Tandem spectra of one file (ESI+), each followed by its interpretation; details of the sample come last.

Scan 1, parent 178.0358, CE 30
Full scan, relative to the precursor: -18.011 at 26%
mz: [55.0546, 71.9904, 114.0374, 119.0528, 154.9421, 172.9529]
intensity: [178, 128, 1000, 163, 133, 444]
annotation: ["C4H7+ loss of C2H5NOS2", "C2H2NS+ loss of C4H10OS", "C5H8NS+ loss of CH4OS", "C5H11OS+ loss of CHNS", null, null]
Assignment: sulforaphane, C[S+]([O-])CCCCN=C=S or a close isomer (C6H11NOS2, [M+H]+). Class: Sulfoxides. Estimated probability 0.93. Retention 10.8 min.
Possible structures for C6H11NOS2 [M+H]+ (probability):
0.45 sulforaphane, C[S+]([O-])CCCCN=C=S
0.55 none of these

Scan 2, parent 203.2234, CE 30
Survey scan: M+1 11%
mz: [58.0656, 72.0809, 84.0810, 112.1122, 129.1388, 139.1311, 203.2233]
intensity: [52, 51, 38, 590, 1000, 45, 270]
annotation: ["C3H8N+ loss of C7H19N3", "C4H10N+ loss of C6H17N3", "C5H10N+ loss of C5H17N3", null, "C7H17N2+ loss of C3H10N2", null, "C10H27N4+ (precursor)"]
Assignment: Level 2: Spermine | C10H26N4 | [M+H]+ | C(CCNCCCN)CNCCCN A positional isomer or stereoisomer could give the same spectrum. Compound class: Organic nitrogen compounds > Organonitrogen compounds. Retention 10.8 min.

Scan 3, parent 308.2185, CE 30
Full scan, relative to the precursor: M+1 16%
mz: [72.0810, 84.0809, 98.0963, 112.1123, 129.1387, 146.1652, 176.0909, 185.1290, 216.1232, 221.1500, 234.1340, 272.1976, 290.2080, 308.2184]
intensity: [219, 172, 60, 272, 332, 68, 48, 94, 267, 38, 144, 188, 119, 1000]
annotation: ["C4H10N+", "C5H10N+", "C6H12N+", "C7H14N+ loss of C6H16N2O5", "C7H17N2+ loss of C6H13NO5", "C7H20N3+ loss of C6H10O5", null, null, "C10H18NO4+ loss of C3H12N2O", "C9H21N2O4+ loss of C4H9NO", "C10H20NO5+ loss of C3H10N2", "C13H26N3O3+ loss of 2 H2O", "C13H28N3O4+ loss of H2O", "C13H30N3O5+ (precursor)"]
Assignment: C13H30N3O5+; most likely C13H29N3O5 as [M+H]+. No structure assigned. Class: Organooxygen compounds. Estimated probability 0.94. Retention 10.7 min.

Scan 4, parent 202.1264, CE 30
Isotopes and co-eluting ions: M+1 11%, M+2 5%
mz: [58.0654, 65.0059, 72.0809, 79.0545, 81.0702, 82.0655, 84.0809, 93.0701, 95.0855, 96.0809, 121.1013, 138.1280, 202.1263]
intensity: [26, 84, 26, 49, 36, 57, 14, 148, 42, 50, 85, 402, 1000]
annotation: [null, null, null, "C6H7+ loss of C4H13NOS", "C6H9+ loss of C4H11NOS", "C5H8N+ loss of C5H12OS", null, "C7H9+ loss of C3H11NOS", "C7H11+ loss of C3H9NOS", "C6H10N+ loss of C4H10OS", "C9H13+ loss of CH7NOS", "C9H16N+ loss of CH4OS", "C10H20NOS+ (precursor)"]
Assignment: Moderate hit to 9-methanesulfinylnonanenitrile, CS(=O)CCCCCCCCC#N; C10H19NOS as [M+H]+. The formula is firmer than the structure. Belongs to Organosulfur compounds > Sulfoxides. Retention 10.7 min.

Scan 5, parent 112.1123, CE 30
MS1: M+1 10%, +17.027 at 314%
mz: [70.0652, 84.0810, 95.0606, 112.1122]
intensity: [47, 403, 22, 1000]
annotation: ["C4H8N+ loss of C3H6", "C5H10N+ loss of C2H4", null, "C7H14N+ (precursor)"]
Assignment: Composition C7H14N+; not identified further. Possibly formed in the source. Estimated probability 1.00. Retention 10.8 min.

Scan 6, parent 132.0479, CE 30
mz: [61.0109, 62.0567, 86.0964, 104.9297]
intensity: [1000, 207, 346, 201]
annotation: ["C2H5S+ loss of C3H5NO", null, null, null]
Assignment: Composition C5H10NOS+; not identified further. Estimated probability 0.99. Retention 10.8 min.
Possible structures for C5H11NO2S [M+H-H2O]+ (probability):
0.21 2-aminoethyl 3-sulfanylpropanoate, NCCOC(=O)CCS
0.08 2-aminoethyl 2-sulfanylpropanoate, CC(S)C(=O)OCCN
0.04 Methionine, CSCCC(N)C(=O)O
0.67 none of these

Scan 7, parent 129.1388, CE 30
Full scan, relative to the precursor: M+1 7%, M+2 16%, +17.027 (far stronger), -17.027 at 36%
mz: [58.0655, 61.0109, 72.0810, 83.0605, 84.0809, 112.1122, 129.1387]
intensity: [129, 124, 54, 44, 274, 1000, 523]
annotation: ["C3H8N+ loss of C4H9N", null, "C4H10N+ loss of C3H7N", null, "C5H10N+ loss of C2H7N", "C7H14N+ loss of NH3", "C7H17N2+ (precursor)"]
Assignment: Composition C7H17N2+; not identified further. Class: Organonitrogen compounds. Possibly formed in the source. Estimated probability 1.00. Retention 10.8 min.

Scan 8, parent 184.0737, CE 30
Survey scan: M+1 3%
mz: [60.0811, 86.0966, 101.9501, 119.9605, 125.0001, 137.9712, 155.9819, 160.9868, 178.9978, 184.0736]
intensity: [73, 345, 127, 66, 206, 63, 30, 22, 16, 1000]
annotation: ["C3H10N+ protonated trimethylamine", "C5H12N+ loss of H3PO4", null, null, "C2H6O4P+ loss of C3H9N", null, null, null, null, "C5H15NO4P+ (precursor)"]
Assignment: Best structure, with high confidence: Phosphocholine, C[N+](C)(C)CCOP(=O)([O-])O (C5H15NO4P, [M]+). Estimated probability 0.98. Retention 10.8 min.
Possible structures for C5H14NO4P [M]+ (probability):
0.98 Phosphocholine, C[N+](C)(C)CCOP(=O)([O-])O
0.02 none of these

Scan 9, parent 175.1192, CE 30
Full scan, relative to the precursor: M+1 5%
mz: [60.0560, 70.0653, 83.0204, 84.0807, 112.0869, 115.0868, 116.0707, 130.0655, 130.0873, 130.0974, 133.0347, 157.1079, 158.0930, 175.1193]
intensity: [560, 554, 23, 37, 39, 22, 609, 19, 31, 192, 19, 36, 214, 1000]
annotation: [null, "C4H8N+ loss of C2H7N3O2", null, null, "C5H10N3+ loss of CH5NO2", "C5H11N2O+ loss of CH4N2O", "C5H10NO2+ loss of CH5N3", null, null, "C5H12N3O+ loss of CH3NO", null, "C6H13N4O+ loss of H2O", "C6H12N3O2+ loss of NH3", "C6H15N4O2+ (precursor)"]
Assignment: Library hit: Arginine; C6H14N4O2; [M+H]+; NC(N)=NCCCC(N)C(=O)O. Compound class: Organic acids and derivatives / Carboxylic acids and derivatives. Retention 10.8 min.

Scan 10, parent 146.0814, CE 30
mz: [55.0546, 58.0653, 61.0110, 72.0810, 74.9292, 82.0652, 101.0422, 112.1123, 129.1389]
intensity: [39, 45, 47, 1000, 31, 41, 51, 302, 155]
annotation: [null, "C3H8N+ loss of C3H4O3", null, "C4H10N+ loss of C2H2O3", null, "C5H8N+ loss of CH2O2 + H2O", null, null, null]
Assignment: C6H12NO3+; most likely C6H11NO3 as [M+H]+. No structure assigned. Class: Carboxylic acids and derivatives. Estimated probability 0.96. Retention 10.8 min.

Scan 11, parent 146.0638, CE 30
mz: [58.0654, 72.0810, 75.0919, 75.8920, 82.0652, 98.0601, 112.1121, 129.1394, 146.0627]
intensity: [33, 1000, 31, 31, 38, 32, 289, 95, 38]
annotation: [null, "C4H10N+ loss of C2H2OS", null, null, null, null, null, null, "C6H12NOS+ (precursor)"]
Assignment: C6H12NOS+; most likely C6H11NOS as [M+H]+. No structure assigned. Estimated probability 0.91. Retention 10.8 min.
Possible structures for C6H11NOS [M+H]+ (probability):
0.12 2-propan-2-yl-1,3-thiazolidin-4-one, CC(C)C1NC(=O)CS1
0.05 6,6-dimethylthiomorpholin-3-one, CC1(C)CNC(=O)CS1
0.04 2-propyl-1,3-thiazolidin-4-one, CCCC1NC(=O)CS1
0.79 none of these

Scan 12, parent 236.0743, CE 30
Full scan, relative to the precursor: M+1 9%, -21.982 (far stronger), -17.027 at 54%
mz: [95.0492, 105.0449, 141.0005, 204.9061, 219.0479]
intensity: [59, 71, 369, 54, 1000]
annotation: ["C6H7O+ loss of C6H7NOS", null, "C6H5O2S+ loss of C6H9N", null, "C12H11O2S+ loss of NH3"]
Assignment: Best structure, with high confidence: Diphenylsulfone, O=S(=O)(c1ccccc1)c1ccccc1 (C12H10O2S, [M+NH4]+). Class: Benzene and substituted derivatives. Estimated probability 0.95. Retention 10.8 min.
Possible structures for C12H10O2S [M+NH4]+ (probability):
0.95 Diphenylsulfone, O=S(=O)(c1ccccc1)c1ccccc1
0.05 none of these

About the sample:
Source: Arabidopsis thaliana
Acquired on: Thermo Q Exactive HF hybrid Orbitrap
Material: plant tissue
Method: HILIC amide, positive mode
Title: Arabidopsis Nit1 knockout metabolomics
